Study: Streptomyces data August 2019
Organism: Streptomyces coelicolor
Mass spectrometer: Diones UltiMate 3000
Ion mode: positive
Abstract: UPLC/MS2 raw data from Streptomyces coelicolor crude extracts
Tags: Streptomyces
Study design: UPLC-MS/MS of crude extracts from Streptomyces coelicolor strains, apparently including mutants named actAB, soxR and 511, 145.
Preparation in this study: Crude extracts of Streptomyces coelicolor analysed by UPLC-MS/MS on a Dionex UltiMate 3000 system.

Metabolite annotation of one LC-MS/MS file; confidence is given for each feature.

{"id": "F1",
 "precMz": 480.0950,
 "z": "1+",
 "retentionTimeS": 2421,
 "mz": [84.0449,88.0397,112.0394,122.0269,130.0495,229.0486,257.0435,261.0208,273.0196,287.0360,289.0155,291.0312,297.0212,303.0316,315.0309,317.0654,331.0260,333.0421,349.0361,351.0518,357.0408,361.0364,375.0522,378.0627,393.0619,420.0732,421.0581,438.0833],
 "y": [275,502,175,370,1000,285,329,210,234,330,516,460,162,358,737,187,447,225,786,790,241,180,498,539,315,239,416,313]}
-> Ion C21H22NO10S+, likely [M+H]+ of C21H21NO10S; structure open.
Annotated peaks: 84.0449 = C4H6NO+ | 88.0397 = C3H6NO2+ | 112.0394 = C5H6NO2+ | 122.0269 = C3H8NO2S+ | 130.0495 = C5H8NO3+ | 229.0486 = C13H9O4+ | 257.0435 = C14H9O5+ | 261.0208 = C13H9O4S+ | 273.0196 = C14H9O4S+ | 287.0360 = C15H11O4S+ loss of C6H11NO6 | 289.0155 = C14H9O5S+ loss of C7H13NO5 | 291.0312 = C14H11O5S+ loss of C7H11NO5 | 297.0212 = C16H9O4S+ loss of C5H13NO6 | 303.0316 = C15H11O5S+ loss of C6H11NO5 | 315.0309 = C16H11O5S+ loss of C5H11NO5 | 317.0654 = C16H13O7+ loss of C5H9NO3S | 331.0260 = C16H11O6S+ loss of C5H11NO4 | 333.0421 = C16H13O6S+ loss of C5H9NO4 | 349.0361 = C16H13O7S+ loss of C5H9NO3 | 351.0518 = C16H15O7S+ loss of C5H7NO3 | 357.0408 = C18H13O6S+ loss of C3H9NO4 | 361.0364 = C17H13O7S+ loss of C4H9NO3 | 375.0522 = C18H15O7S+ loss of C3H7NO3 | 378.0627 = C17H16NO7S+ loss of C4H6O3 | 420.0732 = C19H18NO8S+ loss of C2H4O2 | 421.0581 = C19H17O9S+ loss of C2H5NO | 438.0833 = C19H20NO9S+ loss of C2H2O

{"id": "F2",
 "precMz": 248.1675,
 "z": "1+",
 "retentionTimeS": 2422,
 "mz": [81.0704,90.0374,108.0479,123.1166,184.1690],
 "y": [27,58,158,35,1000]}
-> Ion C12H26NO2S+, likely [M+H]+ of C12H25NO2S; structure open. Class: Fatty Acyls.
Annotated peaks: 90.0374 = C3H8NS+ loss of C9H18O2 | 108.0479 = C3H10NOS+ loss of C9H16O | 184.1690 = C11H22NO+ loss of CH4OS

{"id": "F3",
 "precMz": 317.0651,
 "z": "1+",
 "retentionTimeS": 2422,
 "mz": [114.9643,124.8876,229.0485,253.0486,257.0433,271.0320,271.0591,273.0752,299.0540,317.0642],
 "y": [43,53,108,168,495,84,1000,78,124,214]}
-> Ion formula C16H13O7+; adduct and structure open.
Annotated peaks: 229.0485 = C13H9O4+ loss of C3H4O3 | 253.0486 = C15H9O4+ loss of CH2O2 + H2O | 257.0433 = C14H9O5+ loss of C2H4O2 | 271.0591 = C15H11O5+ loss of CH2O2 | 273.0752 = C15H13O5+ loss of CO2 | 299.0540 = C16H11O6+ loss of H2O | 317.0642 = C16H13O7+ precursor

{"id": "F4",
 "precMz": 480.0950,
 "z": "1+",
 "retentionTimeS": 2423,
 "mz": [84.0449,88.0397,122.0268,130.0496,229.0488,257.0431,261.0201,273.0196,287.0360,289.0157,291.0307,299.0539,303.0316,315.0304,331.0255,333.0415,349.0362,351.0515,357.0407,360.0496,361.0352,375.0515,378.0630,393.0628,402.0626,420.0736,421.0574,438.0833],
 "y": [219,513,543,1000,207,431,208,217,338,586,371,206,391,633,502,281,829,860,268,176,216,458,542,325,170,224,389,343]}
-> Ion C21H22NO10S+, likely [M+H]+ of C21H21NO10S; structure open.
Annotated peaks: 84.0449 = C4H6NO+ | 88.0397 = C3H6NO2+ | 122.0268 = C3H8NO2S+ | 130.0496 = C5H8NO3+ | 229.0488 = C13H9O4+ | 257.0431 = C14H9O5+ | 261.0201 = C13H9O4S+ | 273.0196 = C14H9O4S+ | 287.0360 = C15H11O4S+ loss of C6H11NO6 | 289.0157 = C14H9O5S+ loss of C7H13NO5 | 291.0307 = C14H11O5S+ loss of C7H11NO5 | 299.0539 = C16H11O6+ loss of C5H11NO4S | 303.0316 = C15H11O5S+ loss of C6H11NO5 | 315.0304 = C16H11O5S+ loss of C5H11NO5 | 331.0255 = C16H11O6S+ loss of C5H11NO4 | 333.0415 = C16H13O6S+ loss of C5H9NO4 | 349.0362 = C16H13O7S+ loss of C5H9NO3 | 351.0515 = C16H15O7S+ loss of C5H7NO3 | 357.0407 = C18H13O6S+ loss of C3H9NO4 | 375.0515 = C18H15O7S+ loss of C3H7NO3 | 378.0630 = C17H16NO7S+ loss of C4H6O3 | 393.0628 = C18H17O8S+ loss of C3H5NO2 | 402.0626 = C19H16NO7S+ loss of C2H6O3 | 420.0736 = C19H18NO8S+ loss of C2H4O2 | 421.0574 = C19H17O9S+ loss of C2H5NO | 438.0833 = C19H20NO9S+ loss of C2H2O

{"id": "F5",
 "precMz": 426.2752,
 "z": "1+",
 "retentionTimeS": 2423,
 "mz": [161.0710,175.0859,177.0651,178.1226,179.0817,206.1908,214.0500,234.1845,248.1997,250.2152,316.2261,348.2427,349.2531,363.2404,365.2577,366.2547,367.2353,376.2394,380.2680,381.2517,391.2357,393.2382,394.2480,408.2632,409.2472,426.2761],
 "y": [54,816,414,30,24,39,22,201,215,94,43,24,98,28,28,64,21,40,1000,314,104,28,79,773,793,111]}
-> Ion formula C25H36N3O3+; adduct and structure open.
Annotated peaks: 161.0710 = C9H9N2O+ | 175.0859 = C10H11N2O+ | 177.0651 = C9H9N2O2+ | 234.1845 = C15H24NO+ loss of C10H12N2O2 | 248.1997 = C16H26NO+ loss of C9H10N2O2 | 250.2152 = C16H28NO+ loss of C9H8N2O2 | 316.2261 = C20H30NO2+ loss of C5H6N2O | 376.2394 = C24H30N3O+ loss of CH6O2 | 380.2680 = C24H34N3O+ loss of CH2O2 | 381.2517 = C24H33N2O2+ loss of CH3NO | 391.2357 = C25H31N2O2+ loss of H2O + NH3 | 394.2480 = C24H32N3O2+ loss of CH4O | 408.2632 = C25H34N3O2+ loss of H2O | 409.2472 = C25H33N2O3+ loss of NH3 | 426.2761 = C25H36N3O3+ precursor

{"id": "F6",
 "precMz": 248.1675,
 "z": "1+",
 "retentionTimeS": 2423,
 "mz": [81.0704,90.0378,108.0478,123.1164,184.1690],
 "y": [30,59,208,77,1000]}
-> Ion C12H26NO2S+, likely [M+H]+ of C12H25NO2S; structure open. Class: Fatty Acyls.
Annotated peaks: 90.0378 = C3H8NS+ loss of C9H18O2 | 108.0478 = C3H10NOS+ loss of C9H16O | 123.1164 = C9H15+ loss of C3H11NO2S | 184.1690 = C11H22NO+ loss of CH4OS

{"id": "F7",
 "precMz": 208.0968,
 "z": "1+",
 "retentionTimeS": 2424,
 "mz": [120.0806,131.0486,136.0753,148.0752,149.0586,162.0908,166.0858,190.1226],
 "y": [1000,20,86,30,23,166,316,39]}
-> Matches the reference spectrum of N-acetylphenylalanine. Formula C11H13NO3, ion [M+H]+, structure CC(=O)NC(Cc1ccccc1)C(=O)O. Regioisomers cannot be ruled out by MS2. Belongs to Organic acids and derivatives / Carboxylic acids and derivatives.
Annotated peaks: 120.0806 = C8H10N+ phenylalanine immonium | 131.0486 = C9H7O+ loss of C2H7NO2 | 149.0586 = C9H9O2+ (*C(Cc1ccccc1)C(=O)O) | 162.0908 = C10H12NO+ loss of CH2O2 | 166.0858 = C9H12NO2+ loss of C2H2O

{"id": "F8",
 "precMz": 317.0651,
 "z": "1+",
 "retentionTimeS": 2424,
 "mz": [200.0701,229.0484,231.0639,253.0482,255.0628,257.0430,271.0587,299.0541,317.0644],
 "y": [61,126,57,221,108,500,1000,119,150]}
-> Ion formula C16H13O7+; adduct and structure open.
Annotated peaks: 229.0484 = C13H9O4+ loss of C3H4O3 | 231.0639 = C13H11O4+ loss of C3H2O3 | 253.0482 = C15H9O4+ loss of CH2O2 + H2O | 255.0628 = C15H11O4+ loss of CH2O3 | 257.0430 = C14H9O5+ loss of C2H4O2 | 271.0587 = C15H11O5+ loss of CH2O2 | 299.0541 = C16H11O6+ loss of H2O | 317.0644 = C16H13O7+ precursor

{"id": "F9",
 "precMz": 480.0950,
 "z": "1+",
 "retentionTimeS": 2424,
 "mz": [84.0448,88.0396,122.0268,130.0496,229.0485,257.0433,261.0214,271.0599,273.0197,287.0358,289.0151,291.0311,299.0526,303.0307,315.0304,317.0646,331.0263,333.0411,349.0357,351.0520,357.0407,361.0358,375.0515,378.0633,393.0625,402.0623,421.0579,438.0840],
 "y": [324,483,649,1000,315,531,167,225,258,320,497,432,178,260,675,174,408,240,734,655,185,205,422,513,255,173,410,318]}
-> Ion C21H22NO10S+, likely [M+H]+ of C21H21NO10S; structure open.
Annotated peaks: 84.0448 = C4H6NO+ | 88.0396 = C3H6NO2+ | 122.0268 = C3H8NO2S+ | 130.0496 = C5H8NO3+ | 229.0485 = C13H9O4+ | 257.0433 = C14H9O5+ | 261.0214 = C13H9O4S+ | 271.0599 = C15H11O5+ | 273.0197 = C14H9O4S+ | 287.0358 = C15H11O4S+ loss of C6H11NO6 | 289.0151 = C14H9O5S+ loss of C7H13NO5 | 291.0311 = C14H11O5S+ loss of C7H11NO5 | 303.0307 = C15H11O5S+ loss of C6H11NO5 | 315.0304 = C16H11O5S+ loss of C5H11NO5 | 317.0646 = C16H13O7+ loss of C5H9NO3S | 331.0263 = C16H11O6S+ loss of C5H11NO4 | 333.0411 = C16H13O6S+ loss of C5H9NO4 | 349.0357 = C16H13O7S+ loss of C5H9NO3 | 351.0520 = C16H15O7S+ loss of C5H7NO3 | 357.0407 = C18H13O6S+ loss of C3H9NO4 | 361.0358 = C17H13O7S+ loss of C4H9NO3 | 375.0515 = C18H15O7S+ loss of C3H7NO3 | 378.0633 = C17H16NO7S+ loss of C4H6O3 | 393.0625 = C18H17O8S+ loss of C3H5NO2 | 402.0623 = C19H16NO7S+ loss of C2H6O3 | 421.0579 = C19H17O9S+ loss of C2H5NO | 438.0840 = C19H20NO9S+ loss of C2H2O

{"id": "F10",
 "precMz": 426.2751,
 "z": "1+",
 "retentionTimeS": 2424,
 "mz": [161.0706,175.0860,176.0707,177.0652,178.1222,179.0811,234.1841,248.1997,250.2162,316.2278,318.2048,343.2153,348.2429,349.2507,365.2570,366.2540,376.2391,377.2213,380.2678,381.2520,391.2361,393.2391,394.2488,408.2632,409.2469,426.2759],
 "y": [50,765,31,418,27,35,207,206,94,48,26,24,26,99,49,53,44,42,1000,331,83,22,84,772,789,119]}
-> Ion formula C25H36N3O3+; adduct and structure open.
Annotated peaks: 161.0706 = C9H9N2O+ | 175.0860 = C10H11N2O+ | 177.0652 = C9H9N2O2+ | 234.1841 = C15H24NO+ loss of C10H12N2O2 | 248.1997 = C16H26NO+ loss of C9H10N2O2 | 250.2162 = C16H28NO+ loss of C9H8N2O2 | 316.2278 = C20H30NO2+ loss of C5H6N2O | 365.2570 = C24H33N2O+ loss of CH3NO2 | 366.2540 = C23H32N3O+ loss of C2H4O2 | 376.2391 = C24H30N3O+ loss of CH6O2 | 377.2213 = C24H29N2O2+ loss of CH7NO | 380.2678 = C24H34N3O+ loss of CH2O2 | 381.2520 = C24H33N2O2+ loss of CH3NO | 391.2361 = C25H31N2O2+ loss of H2O + NH3 | 394.2488 = C24H32N3O2+ loss of CH4O | 408.2632 = C25H34N3O2+ loss of H2O | 409.2469 = C25H33N2O3+ loss of NH3 | 426.2759 = C25H36N3O3+ precursor

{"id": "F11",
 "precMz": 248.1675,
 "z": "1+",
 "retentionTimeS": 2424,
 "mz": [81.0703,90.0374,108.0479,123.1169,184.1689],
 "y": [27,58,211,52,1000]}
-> Ion C12H26NO2S+, likely [M+H]+ of C12H25NO2S; structure open. Class: Fatty Acyls.
Annotated peaks: 90.0374 = C3H8NS+ loss of C9H18O2 | 108.0479 = C3H10NOS+ loss of C9H16O | 123.1169 = C9H15+ loss of C3H11NO2S | 184.1689 = C11H22NO+ loss of CH4OS

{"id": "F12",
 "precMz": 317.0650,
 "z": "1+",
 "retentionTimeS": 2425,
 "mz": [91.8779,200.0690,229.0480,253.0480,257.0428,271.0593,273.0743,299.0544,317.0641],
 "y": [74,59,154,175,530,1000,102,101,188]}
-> Ion formula C16H13O7+; adduct and structure open.
Annotated peaks: 229.0480 = C13H9O4+ loss of C3H4O3 | 253.0480 = C15H9O4+ loss of CH2O2 + H2O | 257.0428 = C14H9O5+ loss of C2H4O2 | 271.0593 = C15H11O5+ loss of CH2O2 | 273.0743 = C15H13O5+ loss of CO2 | 299.0544 = C16H11O6+ loss of H2O | 317.0641 = C16H13O7+ precursor

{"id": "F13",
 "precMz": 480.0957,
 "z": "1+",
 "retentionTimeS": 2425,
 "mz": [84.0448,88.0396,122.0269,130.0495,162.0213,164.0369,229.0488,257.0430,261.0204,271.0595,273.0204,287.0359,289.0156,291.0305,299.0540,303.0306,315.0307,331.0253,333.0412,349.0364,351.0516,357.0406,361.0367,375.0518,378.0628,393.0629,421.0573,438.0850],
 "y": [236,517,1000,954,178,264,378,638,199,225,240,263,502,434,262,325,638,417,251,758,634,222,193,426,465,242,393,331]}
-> Ion C21H22NO10S+, likely [M+H]+ of C21H21NO10S; structure open. Class: Carboxylic acids and derivatives.
Annotated peaks: 84.0448 = C4H6NO+ | 88.0396 = C3H6NO2+ | 122.0269 = C3H8NO2S+ | 130.0495 = C5H8NO3+ | 162.0213 = C5H8NO3S+ | 164.0369 = C5H10NO3S+ | 229.0488 = C13H9O4+ | 257.0430 = C14H9O5+ | 261.0204 = C13H9O4S+ | 271.0595 = C15H11O5+ | 273.0204 = C14H9O4S+ | 287.0359 = C15H11O4S+ loss of C6H11NO6 | 289.0156 = C14H9O5S+ loss of C7H13NO5 | 291.0305 = C14H11O5S+ loss of C7H11NO5 | 299.0540 = C16H11O6+ loss of C5H11NO4S | 303.0306 = C15H11O5S+ loss of C6H11NO5 | 315.0307 = C16H11O5S+ loss of C5H11NO5 | 331.0253 = C16H11O6S+ loss of C5H11NO4 | 333.0412 = C16H13O6S+ loss of C5H9NO4 | 349.0364 = C16H13O7S+ loss of C5H9NO3 | 351.0516 = C16H15O7S+ loss of C5H7NO3 | 357.0406 = C18H13O6S+ loss of C3H9NO4 | 361.0367 = C17H13O7S+ loss of C4H9NO3 | 375.0518 = C18H15O7S+ loss of C3H7NO3 | 378.0628 = C17H16NO7S+ loss of C4H6O3 | 393.0629 = C18H17O8S+ loss of C3H5NO2 | 421.0573 = C19H17O9S+ loss of C2H5NO | 438.0850 = C19H20NO9S+ loss of C2H2O

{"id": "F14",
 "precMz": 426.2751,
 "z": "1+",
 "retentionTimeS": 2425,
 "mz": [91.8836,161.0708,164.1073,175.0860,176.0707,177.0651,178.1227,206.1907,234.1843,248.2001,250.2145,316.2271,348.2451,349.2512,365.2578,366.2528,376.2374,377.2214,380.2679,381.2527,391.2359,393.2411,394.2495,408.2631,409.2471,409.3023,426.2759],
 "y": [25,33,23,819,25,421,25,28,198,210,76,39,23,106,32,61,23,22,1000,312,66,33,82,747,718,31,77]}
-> Ion formula C25H36N3O3+; adduct and structure open.
Annotated peaks: 175.0860 = C10H11N2O+ | 177.0651 = C9H9N2O2+ | 234.1843 = C15H24NO+ loss of C10H12N2O2 | 248.2001 = C16H26NO+ loss of C9H10N2O2 | 250.2145 = C16H28NO+ loss of C9H8N2O2 | 366.2528 = C23H32N3O+ loss of C2H4O2 | 380.2679 = C24H34N3O+ loss of CH2O2 | 381.2527 = C24H33N2O2+ loss of CH3NO | 391.2359 = C25H31N2O2+ loss of H2O + NH3 | 394.2495 = C24H32N3O2+ loss of CH4O | 408.2631 = C25H34N3O2+ loss of H2O | 409.2471 = C25H33N2O3+ loss of NH3 | 426.2759 = C25H36N3O3+ precursor

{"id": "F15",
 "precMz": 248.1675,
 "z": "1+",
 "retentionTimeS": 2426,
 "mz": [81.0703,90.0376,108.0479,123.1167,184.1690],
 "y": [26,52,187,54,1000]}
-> Ion C12H26NO2S+, likely [M+H]+ of C12H25NO2S; structure open. Class: Fatty Acyls.
Annotated peaks: 90.0376 = C3H8NS+ loss of C9H18O2 | 108.0479 = C3H10NOS+ loss of C9H16O | 123.1167 = C9H15+ loss of C3H11NO2S | 184.1690 = C11H22NO+ loss of CH4OS

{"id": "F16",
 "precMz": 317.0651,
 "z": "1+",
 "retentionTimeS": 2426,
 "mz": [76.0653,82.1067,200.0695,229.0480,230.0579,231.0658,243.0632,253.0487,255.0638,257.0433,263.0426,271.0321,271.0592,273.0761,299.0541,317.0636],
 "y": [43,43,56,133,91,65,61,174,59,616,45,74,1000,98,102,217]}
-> Ion formula C16H13O7+; adduct and structure open.
Annotated peaks: 229.0480 = C13H9O4+ loss of C3H4O3 | 231.0658 = C13H11O4+ loss of C3H2O3 | 243.0632 = C14H11O4+ loss of C2H2O3 | 253.0487 = C15H9O4+ loss of CH2O2 + H2O | 255.0638 = C15H11O4+ loss of CH2O3 | 257.0433 = C14H9O5+ loss of C2H4O2 | 271.0592 = C15H11O5+ loss of CH2O2 | 273.0761 = C15H13O5+ loss of CO2 | 299.0541 = C16H11O6+ loss of H2O | 317.0636 = C16H13O7+ precursor

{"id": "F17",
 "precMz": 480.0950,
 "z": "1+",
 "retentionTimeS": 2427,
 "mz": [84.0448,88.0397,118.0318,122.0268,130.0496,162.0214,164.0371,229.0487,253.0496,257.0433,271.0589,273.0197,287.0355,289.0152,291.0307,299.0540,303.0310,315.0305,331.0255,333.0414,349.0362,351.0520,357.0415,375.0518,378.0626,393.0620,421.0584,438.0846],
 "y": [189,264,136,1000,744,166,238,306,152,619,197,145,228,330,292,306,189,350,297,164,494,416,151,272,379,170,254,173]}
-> Ion C21H22NO10S+, likely [M+H]+ of C21H21NO10S; structure open. Class: Carboxylic acids and derivatives.
Annotated peaks: 84.0448 = C4H6NO+ | 88.0397 = C3H6NO2+ | 118.0318 = C4H8NOS+ | 122.0268 = C3H8NO2S+ | 130.0496 = C5H8NO3+ | 162.0214 = C5H8NO3S+ | 164.0371 = C5H10NO3S+ | 229.0487 = C13H9O4+ | 253.0496 = C15H9O4+ | 257.0433 = C14H9O5+ | 271.0589 = C15H11O5+ | 273.0197 = C14H9O4S+ | 287.0355 = C15H11O4S+ loss of C6H11NO6 | 289.0152 = C14H9O5S+ loss of C7H13NO5 | 291.0307 = C14H11O5S+ loss of C7H11NO5 | 299.0540 = C16H11O6+ loss of C5H11NO4S | 303.0310 = C15H11O5S+ loss of C6H11NO5 | 315.0305 = C16H11O5S+ loss of C5H11NO5 | 331.0255 = C16H11O6S+ loss of C5H11NO4 | 333.0414 = C16H13O6S+ loss of C5H9NO4 | 349.0362 = C16H13O7S+ loss of C5H9NO3 | 351.0520 = C16H15O7S+ loss of C5H7NO3 | 357.0415 = C18H13O6S+ loss of C3H9NO4 | 375.0518 = C18H15O7S+ loss of C3H7NO3 | 378.0626 = C17H16NO7S+ loss of C4H6O3 | 421.0584 = C19H17O9S+ loss of C2H5NO | 438.0846 = C19H20NO9S+ loss of C2H2O

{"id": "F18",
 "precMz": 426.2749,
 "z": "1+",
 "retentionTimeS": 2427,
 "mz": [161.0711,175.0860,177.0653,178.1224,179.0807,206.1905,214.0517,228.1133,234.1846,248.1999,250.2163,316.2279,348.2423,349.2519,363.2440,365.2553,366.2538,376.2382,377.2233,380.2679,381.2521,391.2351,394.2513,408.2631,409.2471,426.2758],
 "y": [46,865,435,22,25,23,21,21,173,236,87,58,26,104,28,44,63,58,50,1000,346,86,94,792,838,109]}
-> Ion C25H36N3O3+, likely [M+H]+ of C25H35N3O3; structure open.
Annotated peaks: 161.0711 = C9H9N2O+ | 175.0860 = C10H11N2O+ | 177.0653 = C9H9N2O2+ | 234.1846 = C15H24NO+ loss of C10H12N2O2 | 248.1999 = C16H26NO+ loss of C9H10N2O2 | 250.2163 = C16H28NO+ loss of C9H8N2O2 | 316.2279 = C20H30NO2+ loss of C5H6N2O | 365.2553 = C24H33N2O+ loss of CH3NO2 | 366.2538 = C23H32N3O+ loss of C2H4O2 | 376.2382 = C24H30N3O+ loss of CH6O2 | 377.2233 = C24H29N2O2+ loss of CH7NO | 380.2679 = C24H34N3O+ loss of CH2O2 | 381.2521 = C24H33N2O2+ loss of CH3NO | 391.2351 = C25H31N2O2+ loss of H2O + NH3 | 408.2631 = C25H34N3O2+ loss of H2O | 409.2471 = C25H33N2O3+ loss of NH3 | 426.2758 = C25H36N3O3+ precursor

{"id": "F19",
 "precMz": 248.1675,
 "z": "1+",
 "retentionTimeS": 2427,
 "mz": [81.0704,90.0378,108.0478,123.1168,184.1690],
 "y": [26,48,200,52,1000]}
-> Ion C12H26NO2S+, likely [M+H]+ of C12H25NO2S; structure open. Class: Fatty Acyls.
Annotated peaks: 90.0378 = C3H8NS+ loss of C9H18O2 | 108.0478 = C3H10NOS+ loss of C9H16O | 123.1168 = C9H15+ loss of C3H11NO2S | 184.1690 = C11H22NO+ loss of CH4OS

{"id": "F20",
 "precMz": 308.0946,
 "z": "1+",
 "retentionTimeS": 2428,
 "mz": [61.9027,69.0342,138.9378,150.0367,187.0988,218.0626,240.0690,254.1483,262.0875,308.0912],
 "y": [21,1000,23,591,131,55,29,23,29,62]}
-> Tentative composition C15H18NO4S+.
Annotated peaks: 69.0342 = C4H5O+ | 150.0367 = C8H8NS+ loss of C7H10O4 | 187.0988 = C12H13NO+• | 218.0626 = C12H12NOS+ loss of C3H6O3 | 308.0912 = C15H18NO4S+ precursor
